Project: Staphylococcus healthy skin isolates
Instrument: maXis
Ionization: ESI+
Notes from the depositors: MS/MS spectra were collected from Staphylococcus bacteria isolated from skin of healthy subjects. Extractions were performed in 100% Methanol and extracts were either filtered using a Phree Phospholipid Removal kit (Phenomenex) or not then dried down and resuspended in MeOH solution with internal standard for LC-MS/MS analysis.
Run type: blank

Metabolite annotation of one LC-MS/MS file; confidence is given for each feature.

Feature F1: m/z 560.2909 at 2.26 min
203.103	124	C8H15N2O4+
217.118	999	C9H17N2O4+
218.120	113
231.097	260	C9H15N2O5+
232.097	50	C13H14NO3+
330.208	101	C20H28NO3+
344.181	139	C15H26N3O6+
560.293	445	C24H42N5O10+ precursor
-> Likely formula C24H41N5O10 ([M+H]+, ion C24H42N5O10+). (p = 0.96).
Ranked candidates for C24H41N5O10 [M+H]+: CCC(C)C(NC(=O)C(CCC(=O)O)NC(=O)C(N)C(C)O)C(=O)N1CCCC1C(=O)NC(C(=O)O)C(C)O (in silico) 12%; CC(C)CC(NC(=O)C(CCC(=O)O)NC(=O)C(N)C(C)O)C(=O)N1CCCC1C(=O)NC(C(=O)O)C(C)O (in silico) 7%; other 81%

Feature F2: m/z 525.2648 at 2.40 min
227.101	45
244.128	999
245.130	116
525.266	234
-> The ion is C23H37N6O8+. (p = 0.93)

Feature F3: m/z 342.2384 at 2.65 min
132.105	83
163.080	46
199.182	42	C11H23N2O+
211.143	108	C11H19N2O2+
229.153	999	C11H21N2O3+
230.119	55
230.158	81
342.238	895	C17H32N3O4+ precursor
-> Likely formula C17H31N3O4 ([M+H]+, ion C17H32N3O4+). Class: Carboxylic acids and derivatives. (p = 0.94).
Ranked candidates for C17H31N3O4 [M+H]+: diprotin A, CCC(C)C(N)C(=O)N1CCCC1C(=O)NC(C(=O)O)C(C)CC 18%; other 82%

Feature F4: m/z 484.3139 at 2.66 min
127.085	41
155.080	82
156.085	36
185.164	115	C10H21N2O+
213.157	39
215.140	344	C10H19N2O3+
272.163	424	C12H22N3O4+
273.163	70
466.284	34
484.312	999	C23H42N5O6+ precursor
-> Likely formula C23H41N5O6 ([M+H]+, ion C23H42N5O6+). (p = 0.93).
Ranked candidates for C23H41N5O6 [M+H]+: CC(C)CC(NC(=O)C(N)C(C)C)C(=O)NCC(=O)N1CCCC1C(=O)NC(C(=O)O)C(C)C 19%; other 81%

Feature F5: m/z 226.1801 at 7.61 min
95.086	94	C7H11+
147.116	53	C11H15+
149.131	67	C11H17+
163.147	110	C12H19+
173.132	274	C13H17+
174.123	50
191.144	221	C13H19O+
208.171	149	C13H22NO+
209.155	430	C13H21O2+
226.178	999	C13H24NO2+ precursor
-> The ion is C13H24NO2+. (p = 0.97)

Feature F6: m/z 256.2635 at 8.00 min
97.101	56	C7H13+
127.119	34
182.190	104	C12H24N+
195.174	19
197.129	55
238.244	42
256.262	999	C16H34NO+ precursor
-> Likely formula C16H33NO ([M+H]+, ion C16H34NO+). (p = 0.91)

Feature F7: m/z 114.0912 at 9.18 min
86.059	84	C4H8NO+
86.095	97	C5H12N+
114.091	999	C6H12NO+ precursor
-> The ion is C6H12NO+. Another ion of the same compound would help confirm this. (p = 0.98)

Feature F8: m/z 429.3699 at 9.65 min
164.113	44
165.089	357	C10H13O2+
166.096	72
177.093	91
177.127	45	C12H17O+
191.107	66	C12H15O2+
205.124	62	C13H17O2+
219.141	62
233.151	40	C15H21O2+
429.371	999	C29H49O2+ precursor
-> The ion is C29H49O2+. (p = 0.92)
